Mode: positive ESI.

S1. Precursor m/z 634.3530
	244.1289 100
	341.1816 33
	129.1026 20 [C6H13N2O+]
	215.1388 18 [C10H19N2O3+]
	634.3516 16 [precursor]
	292.1307 15
	391.2350 15
	136.0766 14 [C8H10NO+]
	147.0767 14 [C5H11N2O3+]
	292.1639 12
	245.1307 12
	181.0966 11 [C9H13N2O2+]
	343.1965 10
	256.1641 8
	421.1711 7 [C19H25N4O7+]
	197.1286 6 [C10H17N2O2+]
	130.0488 5
	342.1819 5
Assignment: Ion C30H48N7O8+, likely [M+H]+ of C30H47N7O8; structure open. RT 2.3 min.

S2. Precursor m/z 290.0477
	244.0429 100 [C13H10NO2S+ (CH2O2 lost)]
	216.0111 79 [C11H6NO2S+ (C3H6O2 lost)]
	245.0461 25
	210.0554 22 [C13H8NO2+ (CH4O2S lost)]
	227.0156 20 [C13H7O2S+ (CH5NO2 lost)]
	211.0611 15
	199.0208 14 [C12H7OS+ (C2H5NO3 lost)]
	160.0398 13 [C9H6NO2+]
	290.0481 12 [precursor]
	217.0159 11
	246.0421 9
	198.0528 8 [C12H8NO2+ (C2H4O2S lost)]
	218.0101 6
	182.0594 6 [C12H8NO+]
	132.0459 5 [C8H6NO+]
	155.0716 5
	189.0014 5
	228.0188 5
Assignment: Ion C14H12NO4S+, likely [M+H]+ of C14H11NO4S; structure open. Likely class: Naphthalenes. RT 4.7 min.
Possible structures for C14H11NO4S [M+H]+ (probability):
  20% O=C1C2=C(SCCC(C(=O)O)N2)C(=O)c2ccccc21 (in silico)
  80% other

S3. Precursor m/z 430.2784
	138.0552 100 [C7H8NO2+]
	144.0646 37 [C6H10NO3+]
	126.0556 27 [C6H8NO2+]
	96.0448 16 [C5H6NO+]
	139.0593 11
	204.0863 9 [C8H14NO5+]
	129.1033 9
	109.0295 9 [C6H5O2+]
	168.0657 7 [C8H10NO3+]
	98.0609 6 [C5H8NO+]
	84.0464 6
	113.0714 5
	186.0764 5 [C8H12NO4+]
	110.0712 5
	145.0685 4
	198.1238 4
	156.0444 4 [C10H6NO+]
	235.1146 4 [C17H15O+]
Assignment: The ion is C22H40NO7+. Likely class: Organooxygen compounds. RT 5.3 min.
Possible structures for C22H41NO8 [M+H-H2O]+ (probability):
  9% CCCCCCCCCCCC(O)CC(=O)OC1C(O)C(CO)OC(O)C1NC(C)=O
  91% other

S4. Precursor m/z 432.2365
	119.0862 100 [C9H11+]
	135.0810 41 [C9H11O+]
	107.0853 33 [C8H11+]
	110.0696 13
	352.2843 13
	429.3727 13
	129.0538 13 [C6H9O3+]
	133.0632 12 [C9H9O+]
	205.0792 10
	221.1139 9
	111.0450 9 [C6H7O2+]
	131.0546 8
	95.0853 8 [C7H11+]
	96.0121 8
	136.0747 8 [C8H10NO+]
	264.9671 8
	95.0601 8
	225.0535 8 [C14H9O3+]
Assignment: The ion is C24H34NO6+. RT 5.9 min.

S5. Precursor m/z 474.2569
	311.2575 100
	431.2152 40 [C19H37NaO7P+ (C2H5N lost)]
	120.9667 34 [C2H2O4P+]
	312.2615 27
	164.0090 22
	447.1808 12
	121.1003 12
	135.1160 10
	474.2533 10
	195.0034 9
	333.2369 8 [C19H34NaO3+]
	97.1015 7 [C7H13+]
	149.1297 7
	107.0846 6
	432.2180 5
	334.2428 5
	237.2154 4
	238.2219 4
Assignment: Ion C21H42NNaO7P+, likely [M+Na]+ of C21H42NO7P; structure open. Likely class: Glycerophospholipids. RT 6.0 min.

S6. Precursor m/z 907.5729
	454.2909 100
	313.2732 96 [C19H37O3+]
	436.2811 34
	455.2941 22
	314.2754 20
	393.2371 13
	216.0614 8 [C5H15NO6P+]
	282.2795 7 [C18H36NO+]
	437.2828 7
	456.2893 7
	315.2772 5
	198.0539 4
	155.0108 3 [C3H8O5P+]
	283.2837 2
Assignment: C21H44NO7P, seen as [2M+H]+: LPE 16:0. Compound class: lysophosphatidylethanolamine. RT 6.5 min.

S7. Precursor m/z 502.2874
	459.2471 100 [C21H41NaO7P+ (C2H5N lost)]
	339.2887 35
	441.2319 26
	460.2476 23
	195.0024 19 [C3H9NaO6P+]
	120.9665 14
	379.2835 9 [C21H40NaO4+]
	340.2894 9
	502.2884 8 [precursor]
	146.0003 7 [C4H5NO3P+]
	380.2801 5
	293.2093 5
	176.9956 5
	164.0098 4
	461.2532 4
	339.3473 4
	123.1133 3
	91.0566 3
Assignment: Ion C23H46NNaO7P+, likely [M+Na]+ of C23H46NO7P; structure open. Likely class: Glycerophospholipids. RT 6.6 min.

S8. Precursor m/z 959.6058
	339.2864 100 [C21H39O3+]
	480.3034 91
	462.3012 32
	481.3084 26
	340.2899 26
	419.2532 15
	463.2938 10
	155.0120 10
	482.3183 9
	216.0645 8
	308.2938 7 [C20H38NO+]
	510.2551 7
	341.2983 7
	235.1906 6 [C12H27O4+]
	265.2465 6
	267.2045 6 [C15H27N2O2+]
	118.0807 6
	229.0942 6
Assignment: The ion is C46H93N2O14P2+. Likely class: Glycerophospholipids. RT 6.7 min.

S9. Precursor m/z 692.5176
	551.5009 100 [C35H67O4+]
	552.5043 45
	549.4818 22
	413.2627 19 [C19H42O7P+]
	553.5103 18
	523.4649 17
	299.2552 12 [C18H35O3+]
	97.1018 11 [C7H13+]
	111.1153 8 [C8H15+]
	123.1186 8 [C9H15+]
	301.1374 8
	302.1458 7
	207.2062 7
	239.2385 6 [C16H31O+]
	135.1175 6 [C10H15+]
	300.2607 6
	327.2880 6 [C20H39O3+]
	165.1630 6 [C12H21+]
Assignment: The ion is C37H75NO8P+. Likely class: Glycerophospholipids. RT 9.4 min.

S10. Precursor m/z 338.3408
	121.1013 100 [C9H13+]
	97.1006 89 [C7H13+]
	135.1157 87 [C10H15+]
	114.0908 86 [C6H12NO+]
	111.0809 84 [C7H11O+]
	107.0860 82 [C8H11+]
	109.1007 79 [C8H13+]
	303.3031 72 [C22H39+ (H2O + NH3 lost)]
	128.1064 67 [C7H14NO+]
	93.0710 66 [C7H9+]
	111.1172 57 [C8H15+]
	338.3401 53 [precursor]
	125.0946 52 [C8H13O+]
	95.0863 52 [C7H11+]
	149.1311 50 [C11H17+]
	97.0649 43 [C6H9O+]
	83.0857 43 [C6H11+]
	296.3301 38 [C20H42N+ (C2H2O lost)]
Assignment: Tentative composition C22H44NO+. RT 9.5 min.

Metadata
Source given for the study: environmental samples
Instrument: maXis
Preparation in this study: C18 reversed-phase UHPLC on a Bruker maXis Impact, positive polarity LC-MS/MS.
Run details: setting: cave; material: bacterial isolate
Data set: Cave Bacteria Metabolic Profiling
